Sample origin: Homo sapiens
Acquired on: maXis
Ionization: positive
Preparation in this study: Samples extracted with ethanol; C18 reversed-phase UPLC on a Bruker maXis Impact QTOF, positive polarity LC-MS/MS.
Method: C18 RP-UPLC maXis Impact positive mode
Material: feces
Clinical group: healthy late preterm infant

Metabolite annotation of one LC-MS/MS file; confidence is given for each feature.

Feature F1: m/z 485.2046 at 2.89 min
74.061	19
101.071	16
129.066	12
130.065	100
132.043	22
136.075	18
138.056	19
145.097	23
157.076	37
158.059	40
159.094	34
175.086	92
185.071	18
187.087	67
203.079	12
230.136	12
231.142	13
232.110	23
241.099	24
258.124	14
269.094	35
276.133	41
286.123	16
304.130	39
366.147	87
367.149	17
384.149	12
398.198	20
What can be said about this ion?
Likely formula C24H28N4O7 ([M+H]+, ion C24H29N4O7+).
Peaks:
74.061: C3H8NO+
101.071: C4H9N2O+
129.066: C5H9N2O2+
130.065: C9H8N+
136.075: C8H10NO+
138.056: C7H8NO2+
145.097: C6H13N2O2+
157.076: C10H9N2+
158.059: C10H8NO+
175.086: C10H11N2O+
185.071: C11H9N2O+
187.087: C11H11N2O+
241.099: C14H13N2O2+
258.124: C14H16N3O2+
269.094: C15H13N2O3+
276.133: C14H18N3O3+
286.123: C20H16NO+
304.130: C15H18N3O4+
366.147: C20H20N3O4+
384.149: C21H22NO6+
398.198: C23H28NO5+ loss of CHN3O2

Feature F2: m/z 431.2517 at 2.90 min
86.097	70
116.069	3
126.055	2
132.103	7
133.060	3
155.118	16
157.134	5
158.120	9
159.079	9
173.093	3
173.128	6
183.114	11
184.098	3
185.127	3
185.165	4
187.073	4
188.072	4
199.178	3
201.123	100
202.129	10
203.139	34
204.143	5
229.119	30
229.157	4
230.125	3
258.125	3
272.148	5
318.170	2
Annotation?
Likely formula C19H34N4O7 ([M+H]+, ion C19H35N4O7+).
Peaks:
86.097: C5H12N+
132.103: C6H14NO2+
155.118: C8H15N2O+
157.134: C8H17N2O+
173.128: C8H17N2O2+
183.114: C9H15N2O2+
201.123: C9H17N2O3+
203.139: C9H19N2O3+
229.119: C10H17N2O4+

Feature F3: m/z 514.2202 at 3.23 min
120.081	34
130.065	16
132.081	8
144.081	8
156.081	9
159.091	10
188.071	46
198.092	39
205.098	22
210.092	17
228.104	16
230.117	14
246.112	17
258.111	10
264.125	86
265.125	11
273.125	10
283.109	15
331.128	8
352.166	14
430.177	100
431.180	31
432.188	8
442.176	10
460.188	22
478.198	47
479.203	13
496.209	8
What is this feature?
Likely formula C26H31N3O8 ([M+H]+, ion C26H32N3O8+). Class: Carboxylic acids and derivatives.
Chance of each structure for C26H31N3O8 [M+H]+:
O=C(O)C(Cc1c[nH]c2ccccc12)NC(=O)C(Cc1ccccc1)NCC(=O)C(O)C(O)C(O)CO (in silico) 15%
not listed 85%
Peaks:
120.081: C8H10N+
130.065: C9H8N+
132.081: C9H10N+
144.081: C10H10N+
156.081: C11H10N+
159.091: C10H11N2+
188.071: C11H10NO2+
198.092: C13H12NO+
205.098: C11H13N2O2+
210.092: C14H12NO+
228.104: C14H14NO2+
230.117: C14H16NO2+
246.112: C14H16NO3+
264.125: C14H18NO4+
283.109: C16H15N2O3+
331.128: C17H19N2O5+
352.166: C20H22N3O3+
430.177: C25H24N3O4+ loss of CH8O4
442.176: C26H24N3O4+ loss of H8O4
460.188: C26H26N3O5+ loss of 3 H2O
478.198: C26H28N3O6+ loss of 2 H2O
496.209: C26H30N3O7+ loss of H2O

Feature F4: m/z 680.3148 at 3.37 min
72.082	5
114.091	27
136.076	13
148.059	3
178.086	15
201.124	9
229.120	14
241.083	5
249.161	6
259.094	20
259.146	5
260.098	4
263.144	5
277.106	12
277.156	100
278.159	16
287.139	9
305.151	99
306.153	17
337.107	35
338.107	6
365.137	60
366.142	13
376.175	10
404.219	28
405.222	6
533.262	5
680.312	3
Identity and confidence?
Likely formula C31H45N5O12 ([M+H]+, ion C31H46N5O12+). Class: Polypeptides.
Chance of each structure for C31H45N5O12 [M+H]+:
CC(=O)NC(C(=O)NC(Cc1ccc(O)cc1)C(=O)NC(C(=O)NC(CCC(=O)O)C(=O)NC(CCC(=O)O)C(=O)O)C(C)C)C(C)C (in silico) 14%
not listed 86%
Peaks:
72.082: C4H10N+
114.091: C6H12NO+
136.076: C8H10NO+
178.086: C10H12NO2+
201.124: C9H17N2O3+
229.120: C10H17N2O4+
241.083: C10H13N2O5+
249.161: C14H21N2O2+
259.094: C10H15N2O6+
263.144: C19H19O+
277.156: C15H21N2O3+
287.139: C16H19N2O3+
305.151: C16H21N2O4+
680.312: C31H46N5O12+ (precursor)

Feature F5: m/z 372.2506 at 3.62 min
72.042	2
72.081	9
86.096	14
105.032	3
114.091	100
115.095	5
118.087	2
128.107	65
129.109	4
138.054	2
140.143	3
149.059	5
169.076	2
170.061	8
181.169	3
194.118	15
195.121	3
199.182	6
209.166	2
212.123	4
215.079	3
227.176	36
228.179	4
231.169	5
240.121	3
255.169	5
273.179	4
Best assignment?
Likely formula C18H33N3O5 ([M+H]+, ion C18H34N3O5+).
Peaks:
72.081: C4H10N+
86.096: C5H12N+
114.091: C6H12NO+
128.107: C7H14NO+
149.059: C9H9O2+
170.061: C11H8NO+
194.118: C11H16NO2+
199.182: C11H23N2O+
212.123: C6H18N3O5+
227.176: C12H23N2O2+
231.169: C11H23N2O3+
255.169: C13H23N2O3+
273.179: C13H25N2O4+ loss of C5H9NO
